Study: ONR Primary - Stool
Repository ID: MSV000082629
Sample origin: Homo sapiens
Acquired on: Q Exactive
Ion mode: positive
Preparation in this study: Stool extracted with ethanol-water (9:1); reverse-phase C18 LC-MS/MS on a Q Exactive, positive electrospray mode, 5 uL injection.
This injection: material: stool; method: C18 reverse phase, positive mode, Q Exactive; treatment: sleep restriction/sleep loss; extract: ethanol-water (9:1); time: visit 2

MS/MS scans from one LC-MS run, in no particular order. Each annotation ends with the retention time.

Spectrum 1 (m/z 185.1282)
185.1282(22) precursor|168.1023(3)|162.0561(3)|155.1604(3)|126.0913(100) C7H12NO+|99.0439(4)|84.9598(4)|83.0857(26) C6H11+|59.0496(2)|55.0547(11) C4H7+
Spectrum 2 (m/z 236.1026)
236.1032(100) precursor|219.0958(6)|218.0925(90) C11H12N3O2+|207.0654(2)|200.0823(2)|179.0712(2)|150.0657(10) C7H8N3O+|137.1076(5) C8H13N2+|87.0441(3)
Spectrum 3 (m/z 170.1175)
170.1174(45) precursor|155.0336(15)|146.9611(13)|140.1071(13) C8H14NO+|139.0949(3)|138.0912(100) C8H12NO+|128.9505(15)|127.1117(3)|127.0387(7)|125.0593(6) C7H9O2+|124.0758(6) C7H10NO+|123.0801(6) C8H11O+|121.0649(3)|120.0808(3)|110.0964(22) C7H12N+|110.0601(61) C6H8NO+|99.0441(9) C5H7O2+|97.0646(10) C6H9O+|97.0522(9)|96.0807(16) C6H10N+|96.0444(18) C5H6NO+|95.0855(18) C7H11+|93.0698(7) C7H9+|89.0710(7)|88.9685(3)|85.0649(15) C5H9O+|69.0702(11) C5H9+|67.0546(3)
Spectrum 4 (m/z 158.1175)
158.1175(100) precursor|146.9607(1)|143.0728(12)|141.0015(1)|140.1068(2)|130.0648(2)|128.9510(3)|125.0025(10)|117.9590(1)|112.1121(2)|106.9918(5)|102.0913(6) C5H12NO+|97.1011(13) C7H13+|97.0648(52) C6H9O+|97.0076(5)|95.0488(1)|70.0653(2)|69.0702(19) C5H9+|57.0703(2)|55.9349(2)|55.0547(7) C4H7+
Spectrum 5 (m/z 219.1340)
219.1344(20) precursor|202.1058(12)|202.0871(6)|201.1241(7) C9H17N2O3+|201.0734(13)|200.1646(7)|200.1277(8)|200.0709(25)|184.0962(5) C9H14NO3+|173.1282(75) C8H17N2O2+|172.1334(5)|172.0758(14)|160.0760(6)|156.1377(8)|132.1018(98) C6H14NO2+|128.1072(8) C7H14NO+|124.0754(5)|119.0603(6)|118.0860(6)|101.0596(5)|90.0549(35) C3H8NO2+|87.0553(7) C3H7N2O+|87.0440(5)|86.0964(84) C5H12N+|74.0603(21)|72.0809(16) C4H10N+|60.0448(100) C2H6NO+|55.0547(5)
Spectrum 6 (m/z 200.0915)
200.0911(92) precursor|183.0653(12) C9H11O4+|182.1173(7)|182.0809(82) C9H12NO3+|165.0741(5)|165.0541(23) C9H9O3+|164.0705(100) C9H10NO2+|156.1018(13) C8H14NO2+|154.0969(8)|154.0860(33) C8H12NO2+|154.0499(6) C7H8NO3+|141.1017(6)|140.0707(38) C7H10NO2+|137.0596(15) C8H9O2+|136.0759(47) C8H10NO+|130.0497(21) C5H8NO3+|128.1070(7) C7H14NO+|122.0598(39) C7H8NO+|121.0649(19) C8H9O+|112.0758(5) C6H10NO+|108.0806(7) C7H10N+|100.0758(12) C5H10NO+|86.0964(29) C5H12N+|85.0287(5) C4H5O2+|84.0445(12) C4H6NO+|80.0498(6) C5H6N+|74.0967(20)|70.0653(6) C4H8N+
Spectrum 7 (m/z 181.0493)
181.0492(100) precursor|171.0650(6)|139.9822(11)|135.0798(6)|125.0597(5) C7H9O2+|121.0650(25)|67.9012(5)|65.0391(6) C5H5+
Spectrum 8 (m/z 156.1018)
156.1019(100) precursor|142.9676(5)|139.0750(7) C8H11O2+|138.0912(18) C8H12NO+|131.9746(4)|129.0699(6)|126.0912(11) C7H12NO+|115.9641(4)|114.9641(3)|113.9640(4)|111.0804(6) C7H11O+|110.0964(6) C7H12N+|110.0601(3) C6H8NO+|99.0440(6) C5H7O2+|98.0964(3) C6H12N+|97.0646(13) C6H9O+|95.0855(17) C7H11+|93.0694(4) C7H9+|90.9476(3)|74.0968(4) C4H12N+|72.9373(5)|71.0493(3) C4H7O+|69.0700(24) C5H9+|57.0340(3) C3H5O+
Spectrum 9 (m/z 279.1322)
279.1345(66) precursor|262.1063(7) C14H16NO4+|261.1233(37) C14H17N2O3+|249.9429(6)|249.9187(7)|215.1384(10)|204.0438(9)|178.9000(6)|156.0110(7)|136.0757(94) C8H10NO+|124.0878(9)|116.0707(100) C5H10NO2+|86.0964(7) C5H12N+|81.9565(5)|74.0604(7) C3H8NO+|70.0654(28) C4H8N+|53.9317(4)
Spectrum 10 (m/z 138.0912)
138.0913(100) precursor|134.0124(3)|123.0397(4)|122.0362(30)|121.0649(3) C8H9O+|120.0805(3) C8H10N+|115.9699(9)|114.9711(13)|111.0444(2)|110.0965(57) C7H12N+|110.0600(17) C6H8NO+|97.0523(16)|96.0808(8) C6H10N+|96.0444(14) C5H6NO+|95.0852(10) C7H11+|95.0492(4) C6H7O+|94.0414(11) C6H6O+•|93.0699(13) C7H9+|91.0541(8) C7H7+|90.9476(7)|83.0855(4) C6H11+|82.0653(25) C5H8N+|81.0701(6) C6H9+|79.0544(9) C6H7+|72.9374(8)|67.0546(7) C5H7+|56.9652(4)|55.0547(9) C4H7+
Spectrum 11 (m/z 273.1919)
273.1918(100) precursor|256.1657(9) C12H22N3O3+|246.7548(5)|214.1439(23) C11H20NO3+|175.1186(37) C6H15N4O2+|165.2050(5)|158.0924(47) C6H12N3O2+|150.0850(5)|116.0706(21) C5H10NO2+|115.0866(10) C5H11N2O+|112.0870(9) C5H10N3+|99.0804(5) C6H11O+|70.0821(4)|70.0654(20) C4H8N+
Spectrum 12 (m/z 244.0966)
244.0967(100) precursor|156.0052(4)|149.0602(5) C9H9O2+|131.0491(60) C9H7O+|107.0492(26) C7H7O+|103.0542(50) C8H7+|96.0444(82) C5H6NO+|93.0087(4)
Spectrum 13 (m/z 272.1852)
272.1859(100) precursor|123.1165(22) C9H15+|112.0757(11) C6H10NO+|108.0817(6) C7H10N+|100.0757(6) C5H10NO+|86.0969(6) C5H12N+|83.0909(6)|81.0701(12) C6H9+|58.0655(88) C3H8N+
Spectrum 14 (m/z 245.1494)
245.1485(100) precursor|228.1181(6)|200.1280(17) C10H18NO3+|186.1124(11) C9H16NO3+|185.1279(3) C9H17N2O2+|182.1165(5)|175.1193(8)|158.0927(11)|146.0919(3)|145.0962(5) C6H13N2O2+|131.0571(3)|128.1061(3) C7H14NO+|118.0862(17) C5H12NO2+|116.0705(8) C5H10NO2+|115.0869(6) C5H11N2O+|114.0910(4) C6H12NO+|113.0705(3) C5H9N2O+|112.0752(2) C6H10NO+|110.0592(2)|101.0598(20) C5H9O2+|100.0757(44) C5H10NO+|87.0437(4) C4H7O2+|86.0965(6) C5H12N+|84.0805(4) C5H10N+|72.0808(2)|71.0492(3) C4H7O+|70.0654(9) C4H8N+|55.0547(6) C4H7+
Spectrum 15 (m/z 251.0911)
251.0923(43) precursor|249.3160(4)|236.0673(36) C12H12O5+•|223.0965(35) C12H15O4+|221.0453(6) C11H9O5+|220.0732(49) C12H12O4+•|219.0658(19) C12H11O4+|208.0735(16) C11H12O4+•|207.0649(7) C11H11O4+|195.1013(9) C11H15O3+|193.0831(4)|193.0495(16) C10H9O4+|192.0780(100) C11H12O3+•|191.0705(37) C11H11O3+|180.0784(6)|177.0546(9) C10H9O3+|167.0699(4)|163.0751(17) C10H11O2+|131.0489(4)|75.0449(4)
Spectrum 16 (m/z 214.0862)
214.0862(25) precursor|196.0752(4)|194.9489(3)|176.9382(8)|172.0756(5) C11H10NO+|170.0962(4)|169.0866(10)|168.0808(100) C12H10N+|167.0715(4)|158.9272(3)|155.0709(3)|154.0650(44) C11H8N+|130.0651(3)|102.9704(3)|88.0757(2)|84.9598(9)

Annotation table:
1 (185.1282): Composition C9H17N2O2+; not identified further. Retention 1.72 min.
2 (236.1026): Likely formula C11H13N3O3 ([M+H]+, ion C11H14N3O3+). Retention 0.80 min.
Chance of each structure for C11H13N3O3 [M+H]+: 4-[(2-oxo-1,3-dihydrobenzimidazol-5-yl)amino]butanoic acid, O=C(O)CCCNc1ccc2[nH]c(=O)[nH]c2c1: 0.37; not listed: 0.63
3 (170.1175): Composition C9H16NO2+; not identified further. Retention 2.19 min.
4 (158.1175): Composition C8H16NO2+; not identified further. Retention 2.05 min.
5 (219.1340): [M+H]+ of C9H18N2O4. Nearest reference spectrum Serylleucine, CC(C)CC(NC(=O)C(N)CO)C(=O)O; the fit is partial, so an isomer is as likely. Ambiguous: Ser-Ile (CCC(C)C(NC(=O)C(N)CO)C(=O)O) fits too. Retention 0.51 min.
6 (200.0915): Likely formula C9H13NO4 ([M+H]+, ion C9H14NO4+). Retention 0.51 min.
7 (181.0493): Likely formula C9H8O4 ([M+H]+, ion C9H9O4+). Retention 1.73 min.
Chance of each structure for C9H8O4 [M+H]+: 4-acetoxybenzoic acid, CC(=O)Oc1ccc(C(=O)O)cc1: 0.15; (6-oxocyclohexa-1,3-dien-1-yl) 2-oxopropanoate, CC(=O)C(=O)OC1=CC=CCC1=O: 0.04; not listed: 0.81
8 (156.1018): Composition C8H14NO2+; not identified further. Retention 1.57 min.
9 (279.1322): Likely formula C14H18N2O4 ([M+H]+, ion C14H19N2O4+). Class: Carboxylic acids and derivatives. Retention 0.60 min.
Chance of each structure for C14H18N2O4 [M+H]+: tyrosyl-proline, NC(Cc1ccc(O)cc1)C(=O)N1CCCC1C(=O)O: 0.30; not listed: 0.70
10 (138.0912): Composition C8H12NO+; not identified further. Retention 2.27 min.
11 (273.1919): Likely formula C12H24N4O3 ([M+H]+, ion C12H25N4O3+). Class: Carboxylic acids and derivatives. Retention 2.07 min.
12 (244.0966): Composition C14H14NO3+; not identified further. Class: Phenylpropanoic acids. Retention 2.23 min.
Chance of each structure for C14H14NO3 [M]+: 2-(3-hydroxypyridin-1-ium-1-yl)-3-phenylpropanoate, O=C(O)C(Cc1ccccc1)[n+]1cccc(O)c1: 0.30; not listed: 0.70
13 (272.1852): Likely formula C14H25NO4 ([M+H]+, ion C14H26NO4+). Retention 2.23 min.
Chance of each structure for C14H25NO4 [M+H]+: COC(=O)CCC(=O)OC1CC(C)(C)NC(C)(C)C1: 0.25; CC1(C)CC(OC(=O)CCCC(=O)O)CC(C)(C)N1: 0.23; CC(CC(=O)OC1CC(C)(C)NC(C)(C)C1)C(=O)O: 0.04; not listed: 0.48
14 (245.1494): Composition C11H21N2O4+; not identified further. Class: Carboxylic acids and derivatives. Retention 0.48 min.
15 (251.0911): Composition C13H15O5+; not identified further. Retention 2.20 min.
16 (214.0862): Likely formula C13H11NO2 ([M+H]+, ion C13H12NO2+). Retention 1.87 min.
Chance of each structure for C13H11NO2 [M+H]+: 5-(1H-indol-3-yl)penta-2,4-dienoic acid, O=C(O)C=CC=Cc1c[nH]c2ccccc12: 0.07; 2-(3H-pyrrolo[1,2-a]indol-3-yl)acetic acid, O=C(O)CC1C=Cn2c1cc1ccccc12: 0.05; not listed: 0.88
